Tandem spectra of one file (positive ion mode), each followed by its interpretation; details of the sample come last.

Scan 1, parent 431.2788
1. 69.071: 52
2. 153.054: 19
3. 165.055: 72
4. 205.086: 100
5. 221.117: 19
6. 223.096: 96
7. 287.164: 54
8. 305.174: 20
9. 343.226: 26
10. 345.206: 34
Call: Ion formula C26H39O5+; adduct and structure open. Collision energy 27.5.
Fragment ions: 345.206: C21H29O4+ (loss of C5H10O) | 343.226: C22H31O3+ (loss of C4H8O2) | 287.164: C18H23O3+ (loss of C8H16O2) | 223.096: C12H15O4+ | 221.117: C13H17O3+ | 205.086: C12H13O3+ | 165.055: C9H9O3+ | 153.054: C8H9O3+ | 69.071: C5H9+

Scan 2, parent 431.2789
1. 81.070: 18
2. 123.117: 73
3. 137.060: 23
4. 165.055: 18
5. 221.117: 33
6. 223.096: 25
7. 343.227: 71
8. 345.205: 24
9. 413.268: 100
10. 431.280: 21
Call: Ion formula C26H39O5+; adduct and structure open. Collision energy 27.5.
Fragment ions: 431.280: C26H39O5+ precursor | 413.268: C26H37O4+ (loss of H2O) | 345.205: C21H29O4+ (loss of C5H10O) | 343.227: C22H31O3+ (loss of C4H8O2) | 223.096: C12H15O4+ | 221.117: C13H17O3+ | 165.055: C9H9O3+ | 137.060: C8H9O2+ | 123.117: C9H15+ | 81.070: C6H9+

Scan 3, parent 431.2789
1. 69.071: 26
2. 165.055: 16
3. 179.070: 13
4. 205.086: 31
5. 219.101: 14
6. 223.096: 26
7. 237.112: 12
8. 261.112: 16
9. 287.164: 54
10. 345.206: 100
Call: Ion formula C26H39O5+; adduct and structure open. Collision energy 27.5.
Fragment ions: 345.206: C21H29O4+ (loss of C5H10O) | 287.164: C18H23O3+ (loss of C8H16O2) | 261.112: C15H17O4+ (loss of C11H22O) | 237.112: C13H17O4+ (loss of C13H22O) | 223.096: C12H15O4+ | 219.101: C13H15O3+ | 205.086: C12H13O3+ | 179.070: C10H11O3+ | 165.055: C9H9O3+ | 69.071: C5H9+

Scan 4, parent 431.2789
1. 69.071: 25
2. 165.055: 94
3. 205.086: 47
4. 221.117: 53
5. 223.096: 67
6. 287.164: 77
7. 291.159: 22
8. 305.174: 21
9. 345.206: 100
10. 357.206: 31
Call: Ion formula C26H39O5+; adduct and structure open. Collision energy 27.5.
Fragment ions: 357.206: C22H29O4+ (loss of C4H10O) | 345.206: C21H29O4+ (loss of C5H10O) | 305.174: C18H25O4+ (loss of C8H14O) | 291.159: C17H23O4+ (loss of C9H16O) | 287.164: C18H23O3+ (loss of C8H16O2) | 223.096: C12H15O4+ | 221.117: C13H17O3+ | 205.086: C12H13O3+ | 165.055: C9H9O3+ | 69.071: C5H9+

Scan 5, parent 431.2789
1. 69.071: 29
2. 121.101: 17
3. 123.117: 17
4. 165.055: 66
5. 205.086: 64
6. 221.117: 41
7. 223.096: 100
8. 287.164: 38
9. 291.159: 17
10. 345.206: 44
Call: Ion formula C26H39O5+; adduct and structure open. Collision energy 27.5.
Fragment ions: 345.206: C21H29O4+ (loss of C5H10O) | 291.159: C17H23O4+ (loss of C9H16O) | 287.164: C18H23O3+ (loss of C8H16O2) | 223.096: C12H15O4+ | 221.117: C13H17O3+ | 205.086: C12H13O3+ | 165.055: C9H9O3+ | 123.117: C9H15+ | 121.101: C9H13+ | 69.071: C5H9+

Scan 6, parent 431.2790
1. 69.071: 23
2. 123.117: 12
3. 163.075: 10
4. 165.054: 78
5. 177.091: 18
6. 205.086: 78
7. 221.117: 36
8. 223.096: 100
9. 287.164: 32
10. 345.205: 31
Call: Ion formula C26H39O5+; adduct and structure open. Collision energy 27.5.
Fragment ions: 345.205: C21H29O4+ (loss of C5H10O) | 287.164: C18H23O3+ (loss of C8H16O2) | 223.096: C12H15O4+ | 221.117: C13H17O3+ | 205.086: C12H13O3+ | 177.091: C11H13O2+ | 165.054: C9H9O3+ | 163.075: C10H11O2+ | 123.117: C9H15+ | 69.071: C5H9+

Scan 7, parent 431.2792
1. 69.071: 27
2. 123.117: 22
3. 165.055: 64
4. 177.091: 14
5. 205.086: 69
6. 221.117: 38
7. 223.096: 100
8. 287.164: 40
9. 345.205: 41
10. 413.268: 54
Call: Ion formula C26H39O5+; adduct and structure open. Collision energy 27.5.
Fragment ions: 413.268: C26H37O4+ (loss of H2O) | 345.205: C21H29O4+ (loss of C5H10O) | 287.164: C18H23O3+ (loss of C8H16O2) | 223.096: C12H15O4+ | 221.117: C13H17O3+ | 205.086: C12H13O3+ | 177.091: C11H13O2+ | 165.055: C9H9O3+ | 123.117: C9H15+ | 69.071: C5H9+

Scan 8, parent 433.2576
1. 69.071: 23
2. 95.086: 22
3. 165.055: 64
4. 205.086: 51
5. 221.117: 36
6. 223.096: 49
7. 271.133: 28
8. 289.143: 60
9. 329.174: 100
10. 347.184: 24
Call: Ion formula C25H37O6+; adduct and structure open. Collision energy 27.5.
Fragment ions: 329.174: C20H25O4+ (loss of C5H12O2) | 289.143: C17H21O4+ (loss of C8H16O2) | 271.133: C17H19O3+ (loss of C8H18O3) | 223.096: C12H15O4+ | 221.117: C13H17O3+ | 205.086: C12H13O3+ | 165.055: C9H9O3+ | 95.086: C7H11+ | 69.071: C5H9+

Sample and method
Organism listed for the study: Hypericum longistylum
Instrument: Q Exactive
Study: Reference metabolome of Hypericum longistylum, several tissues, redundant spectra removed
